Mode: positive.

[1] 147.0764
strong (>30%): 84.0444 [C4H6NO+ (CH5NO2 lost)] 130.0498 [C5H8NO3+ (NH3 lost)]
medium (5-30%): 84.0807 90.9476 101.0709 [C4H9N2O+ (CH2O2 lost)] 130.0864
weak (<5%): 63.0058 63.0687 66.8869 91.0543 130.1239 142.1570
Which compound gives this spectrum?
Neutral formula C5H10N2O3 ([M+H]+); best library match Glutamine, SMILES NC(=O)CCC(N)C(=O)O. Eluted at 106 s.

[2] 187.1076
strong (>30%): 109.0760 [C6H9N2+ (C2H6O3 lost)] 187.1077 [C8H15N2O3+ precursor]
medium (5-30%): 95.0603 [C5H7N2+ (C3H8O3 lost)] 123.0916 [C7H11N2+ (CH2O2 + H2O lost)] 139.0865 [C7H11N2O+ (CH4O2 lost)] 151.0866 [C8H11N2O+ (2 H2O lost)] 169.0971 [C8H13N2O2+ (H2O lost)]
weak (<5%): 61.0286 [C2H5O2+] 82.0651 [C5H8N+] 96.0680 97.0760 125.0709 [C6H9N2O+ (C2H6O2 lost)] 133.0760
Identity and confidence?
Ion C8H15N2O3+, likely [M+H]+ of C8H14N2O3; structure open. Class: Azoles. (p = 0.92). Eluted at 107 s.

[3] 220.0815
strong (>30%): 86.0601 [C4H8NO+] 114.0550 [C5H8NO2+] 132.0656 [C5H10NO3+ (C3H4O3 lost)] 174.0762 [C7H12NO4+ (CH2O2 lost)] 220.0815 [C8H14NO6+ precursor]
medium (5-30%): 72.0445 74.0601 113.0471 128.0707 [C6H10NO2+ (C2H4O4 lost)] 130.0499 [C5H8NO3+ (C3H6O3 lost)] 131.0578 138.0551 156.0656 [C7H10NO3+ (CH2O2 + H2O lost)] 166.0500 202.0709 [C8H12NO5+ (H2O lost)]
weak (<5%): 73.0284 [C3H5O2+] 84.0443 [C4H6NO+] 88.0393 [C3H6NO2+] 96.0443 [C5H6NO+] 101.0234 112.0391 [C5H6NO2+] 115.0388 140.0708 142.0500 [C6H8NO3+ (C2H6O3 lost)] 160.0600 [C6H10NO4+ (C2H4O2 lost)] 184.0606
What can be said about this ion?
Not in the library, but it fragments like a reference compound (CC(=O)OC(C)C(NC(C)C(=O)O)C(=O)O) offset by -14.0157 = -CH2. Ion C8H14NO6+, neutral C8H13NO6. The formula is firmer than the structure. Eluted at 112 s.

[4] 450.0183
strong (>30%): 200.9325 250.0934 296.9533
medium (5-30%): 97.0284 [C5H5O2+] 120.9660 136.0618 [C5H6N5+ protonated adenine] 198.9767 [C5H5NaO5P+] 216.9872 [C5H7NaO6P+] 314.9639 450.0187 [C10H15N5NaO10P2+ precursor]
weak (<5%): 119.0104 [C5H4NaO2+] 158.0439
What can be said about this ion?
Adenosine 5'-diphosphate, C10H15N5O10P2, [M+Na]+, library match (level 2). SMILES Nc1ncnc2c1ncn2C1OC(COP(=O)(O)OP(=O)(O)O)C(O)C1O. Eluted at 112 s.

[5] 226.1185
strong (>30%): 96.0681 97.0760 [C5H9N2+] 209.0922 [C10H13N2O3+ (NH3 lost)] 226.1186 [C10H16N3O3+ precursor]
medium (5-30%): 80.0494 [C5H6N+] 91.0543 [C7H7+] 120.0557 [C6H6N3+] 121.0760 [C7H9N2+] 130.0500 [C5H8NO3+ (C5H8N2 lost)] 135.0917 [C8H11N2+ (C2H5NO3 lost)] 163.0867 [C9H11N2O+ (CH5NO2 lost)] 180.1131 [C9H14N3O+ (CH2O2 lost)]
weak (<5%): 62.9340 84.0442 85.0283 [C4H5O2+] 152.0704 165.1031 180.0658 181.0975 [C9H13N2O2+ (CH3NO lost)] 213.1830
What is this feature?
Tentative composition C10H16N3O3+. (p = 0.87). Eluted at 115 s.

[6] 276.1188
strong (>30%): 147.0764 [C5H11N2O3+] 201.0871 [C8H13N2O4+ (C2H5NO2 lost)]
medium (5-30%): 84.0444 [C4H6NO+] 110.0600 [C6H8NO+] 130.0500 [C5H8NO3+] 156.0656 [C7H10NO3+] 183.0765 [C8H11N2O3+ (C2H7NO3 lost)] 213.0869 [C9H13N2O4+ (CH5NO2 lost)] 259.0922 [C10H15N2O6+ (NH3 lost)] 276.1190 [C10H18N3O6+ precursor]
weak (<5%): 155.0816 [C7H11N2O2+]
Identity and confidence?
Ion formula C10H18N3O6+; adduct and structure open. (p = 1.00). Eluted at 117 s.

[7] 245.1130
strong (>30%): 245.1132 [C10H17N2O5+ precursor]
medium (5-30%): 149.0710 [C8H9N2O+ (C2H8O4 lost)] 167.0815 [C8H11N2O2+ (C2H6O3 lost)] 191.0816 [C10H11N2O2+ (3 H2O lost)] 209.0921 [C10H13N2O3+ (2 H2O lost)] 227.1025 [C10H15N2O4+ (H2O lost)]
weak (<5%): 66.9414 94.1326 107.0605 [C6H7N2+] 121.0759 [C7H9N2+] 135.0551 [C7H7N2O+] 137.0710 [C7H9N2O+] 140.8154 153.0659 [C7H9N2O2+ (C3H8O3 lost)] 163.0866 [C9H11N2O+ (CH6O4 lost)] 165.0661 [C8H9N2O2+ (C2H8O3 lost)] 179.0816 [C9H11N2O2+ (CH6O3 lost)] 197.0924 [C9H13N2O3+ (CH4O2 lost)]
Identity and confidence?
Ion C10H17N2O5+, likely [M+H]+ of C10H16N2O5; structure open. (p = 0.99). Eluted at 118 s.
Ranked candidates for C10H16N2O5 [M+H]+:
- CC(=O)c1nc(C(O)C(O)C(O)CO)c(C)[nH]1 (0.05)
- 1-[6-(2,3-dihydroxypropyl)pyrazin-2-yl]propane-1,2,3-triol, OCC(O)Cc1cncc(C(O)C(O)CO)n1 (0.05)
- OCC(O)Cc1cnc(C(O)C(O)CO)cn1 (0.04)
- OCC(O)C(O)C(O)C(O)Cc1cnccn1 (in silico) (0.04)
- something else (0.82)

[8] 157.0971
strong (>30%): 95.0604 [C5H7N2+ (C2H6O2 lost)] 109.0760 [C6H9N2+ (CH4O2 lost)] 139.0866 [C7H11N2O+ (H2O lost)] 157.0972 [C7H13N2O2+ precursor]
medium (5-30%): 93.0699 97.0648 [C6H9O+ (CH4N2O lost)] 111.0805 139.0760
weak (<5%): 55.0545 69.0700 [C5H9+ (C2H4N2O2 lost)] 71.0491 79.0542 83.0490 83.0855 [C6H11+ (CH2N2O2 lost)] 95.0854 96.0680 97.0761 97.1011 111.0442 121.0647 121.1011 139.1118
What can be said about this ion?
Ion C7H13N2O2+, likely [M+H]+ of C7H12N2O2; structure open. (p = 0.95). Eluted at 120 s.
Ranked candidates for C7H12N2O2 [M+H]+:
- Cn1cncc1CC(O)CO (in silico) (0.12)
- Cc1[nH]cnc1CC(O)CO (in silico) (0.03)
- Cn1cnc(CC(O)CO)c1 (in silico) (0.03)
- something else (0.82)

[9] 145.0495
strong (>30%): 85.0284 [C4H5O2+ (C2H4O2 lost)] 95.0127 [C5H3O2+ (CH6O2 lost)] 99.0440 [C5H7O2+ (CH2O2 lost)] 145.0495 [C6H9O4+ precursor]
medium (5-30%): 57.0336 [C3H5O+ (C3H4O3 lost)] 59.0494 [C3H7O+ (C3H2O3 lost)] 61.0285 [C2H5O2+ (C4H4O2 lost)] 71.0127 [C3H3O2+ (C3H6O2 lost)] 71.0491 [C4H7O+ (C2H2O3 lost)] 84.9598 100.0757 103.0389 [C4H7O3+ (C2H2O lost)] 113.0232 [C5H5O3+ (CH4O lost)] 117.0543 [C5H9O3+ (CO lost)] 127.0389 [C6H7O3+ (H2O lost)] 130.9817
weak (<5%): 76.0759 77.9594 81.0697 90.1109
Which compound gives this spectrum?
Ion formula C6H9O4+; adduct and structure open. (p = 1.00). Eluted at 124 s.

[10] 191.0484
strong (>30%): 88.0216 [C3H6NS+]
medium (5-30%): 59.0494 [C3H7O+] 76.0216 [C2H6NS+] 76.0393 [C2H6NO2+] 172.9520 174.0219 [C6H8NO3S+ (NH3 lost)] 191.0485 [C6H11N2O3S+ precursor]
weak (<5%): 115.0756 131.0857 145.1017 173.0965 176.9742
Which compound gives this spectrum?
Ion C6H11N2O3S+, likely [M+H]+ of C6H10N2O3S; structure open. Class: Carboxylic acids and derivatives. (p = 0.97). Eluted at 130 s.
Ranked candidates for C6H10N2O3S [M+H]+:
- 2-[[(4R)-1,3-thiazolidine-4-carbonyl]amino]acetic acid, O=C(O)CNC(=O)C1CSCN1 (in silico) (0.19)
- something else (0.81)

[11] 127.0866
strong (>30%): 109.0761 [C6H9N2+ (H2O lost)] 127.0866 [C6H11N2O+ precursor]
medium (5-30%): 68.0496 [C4H6N+ (C2H5NO lost)] 81.0335 [C5H5O+ (CH6N2 lost)] 81.0699 99.0806 109.0284
weak (<5%): 57.0337 67.0544 71.0490 79.0542 85.0283 85.0647
Which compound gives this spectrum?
Ion C6H11N2O+, likely [M+H]+ of C6H10N2O; structure open. (p = 0.95). Eluted at 135 s.

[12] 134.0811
strong (>30%): 70.0652 [C4H8N+ (CH2O2 + H2O lost)] 88.0757 [C4H10NO+ (CH2O2 lost)] 106.0863 [C4H12NO2+ (CO lost)] 116.0706 [C5H10NO2+ (H2O lost)]
medium (5-30%): 72.0444 [C3H6NO+ (C2H6O2 lost)] 74.0237 88.0393 134.0811 [C5H12NO3+ precursor]
Identity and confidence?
[M+H]+ of N,N-Bis(2-hydroxyethyl)formamide (C5H11NO3); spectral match. C(=O)N(CCO)CCO. Eluted at 137 s.

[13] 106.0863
strong (>30%): 70.0652 [C4H8N+ (2 H2O lost)] 88.0757 [C4H10NO+ (H2O lost)] 89.0419 106.0863 [C4H12NO2+ precursor]
medium (5-30%): 59.0678 60.0445 [C2H6NO+ (C2H6O lost)]
weak (<5%): 67.0772
Best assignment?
Ion formula C4H12NO2+; adduct and structure open. Possibly formed in the source. (p = 1.00). Eluted at 138 s.

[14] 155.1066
strong (>30%): 67.0543 [C5H7+ (C4H8O2 lost)] 81.0699 [C6H9+ (C3H6O2 lost)] 90.9477 93.0700 [C7H9+ (C2H6O2 lost)] 95.0855 [C7H11+ (C2H4O2 lost)] 109.0649 [C7H9O+ (C2H6O lost)] 109.1012 [C8H13+ (CH2O2 lost)] 155.1065 [C9H15O2+ precursor]
medium (5-30%): 55.0545 [C4H7+] 57.0336 [C3H5O+ (C6H10O lost)] 57.0700 [C4H9+ (C5H6O2 lost)] 69.0701 [C5H9+ (C4H6O2 lost)] 71.0128 [C3H3O2+ (C6H12 lost)] 71.0491 [C4H7O+ (C5H8O lost)] 79.0542 [C6H7+ (C3H8O2 lost)] 83.0491 [C5H7O+ (C4H8O lost)] 83.0854 [C6H11+ (C3H4O2 lost)] 85.0648 [C5H9O+ (C4H6O lost)] 91.0541 [C7H7+ (C2H8O2 lost)] 95.0491 [C6H7O+ (C3H8O lost)] 97.0075 97.0648 [C6H9O+ (C3H6O lost)] 98.9841 99.0439 [C5H7O2+ (C4H8 lost)] 108.9584 113.0597 [C6H9O2+ (C3H6 lost)] 118.9426 119.0855 [C9H11+ (2 H2O lost)] 127.0755 [C7H11O2+ (C2H4 lost)] 127.1116 [C8H15O+ (CO lost)] 136.9532 137.0598 137.0961 [C9H13O+ (H2O lost)] 138.0551
weak (<5%): 69.0335 [C4H5O+ (C5H10O lost)] 81.0336 [C5H5O+ (C4H10O lost)]
What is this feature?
Ion formula C9H15O2+; adduct and structure open. (p = 1.00). Eluted at 141 s.

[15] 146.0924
strong (>30%): 86.0600 [C4H8NO+ (CH4N2O lost)] 87.0441 [C4H7O2+ from *CCCC(=O)O] 146.0924 [C5H12N3O2+ precursor]
medium (5-30%): 60.0558 104.0705 [C4H10NO2+ (CH2N2 lost)] 111.0552 [C5H7N2O+ (H2O + NH3 lost)] 128.0818 [C5H10N3O+ (H2O lost)]
weak (<5%): 51.9416 54.0199 56.0497 104.0671 124.9200 129.0659 [C5H9N2O2+ (NH3 lost)]
What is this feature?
Level 2: 4-guanidinobutanoic acid | C5H11N3O2 | [M+H]+ | N=C(N)NCCCC(=O)O. Eluted at 144 s.

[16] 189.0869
strong (>30%): 84.0444 [C4H6NO+] 130.0499 [C5H8NO3+ (C2H5NO lost)]
medium (5-30%): 84.0808 126.0914 172.0605 [C7H10NO4+ (NH3 lost)]
weak (<5%): 129.0658 [C5H9N2O2+ (C2H4O2 lost)] 147.0765 [C5H11N2O3+ (C2H2O lost)]
What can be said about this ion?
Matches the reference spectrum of Aceglutamide. Formula C7H12N2O4, ion [M+H]+, structure CC(=O)NC(CCC(N)=O)C(=O)O. Eluted at 146 s.

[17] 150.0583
strong (>30%): 56.0497 [C3H6N+ (C2H6O2S lost)] 61.0109 [C2H5S+ (C3H7NO2 lost)] 104.0529 [C4H10NS+ (CH2O2 lost)] 133.0319 [C5H9O2S+ (NH3 lost)]
medium (5-30%): 74.0601 [C3H8NO+ (C2H4OS lost)] 87.0264 [C4H7S+ (CH5NO2 lost)] 102.0550 [C4H8NO2+ (CH4S lost)] 150.0585 [C5H12NO2S+ precursor]
weak (<5%): 74.0237 [C2H4NO2+ (C3H8S lost)] 85.0285 [C4H5O2+ (CH7NS lost)] 123.9454
What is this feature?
C5H11NO2S, seen as [M+H]+. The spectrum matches Methionine, CSCCC(N)C(=O)O (MSI level 2). Eluted at 150 s.

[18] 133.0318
strong (>30%): 61.0108 [C2H5S+ (C3H4O2 lost)] 87.0263 [C4H7S+ (CH2O2 lost)] 133.0319 [C5H9O2S+ precursor]
medium (5-30%): 58.9951 [C2H3S+ (C3H6O2 lost)] 85.0107 [C4H5S+ (CH4O2 lost)] 85.0284 [C4H5O2+ (CH4S lost)] 105.0003 [C3H5O2S+ (C2H4 lost)]
weak (<5%): 57.0337 [C3H5O+ (C2H4OS lost)] 70.0652 72.9370 74.9899 75.0263 77.0056 89.0595 90.9476 91.0212 104.9633 105.0370 [C4H9OS+ (CO lost)] 105.0698 122.9739
Which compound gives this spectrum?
Ion C5H9O2S+, likely [M+H]+ of C5H8O2S; structure open. (p = 0.93). Eluted at 151 s.
Ranked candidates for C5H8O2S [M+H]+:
- 3-methylsulfanyloxolan-2-one, CSC1CCOC1=O (0.42)
- something else (0.58)

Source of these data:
MS platform: Q Exactive HF
Run type: pooled QC
Method: reverse phase, positive mode, data dependent acquisition, Q Exactive HF
Project: Komagataella phaffii metabolites RP MeOH
Keywords: yeast, RP, metabolites
Accession: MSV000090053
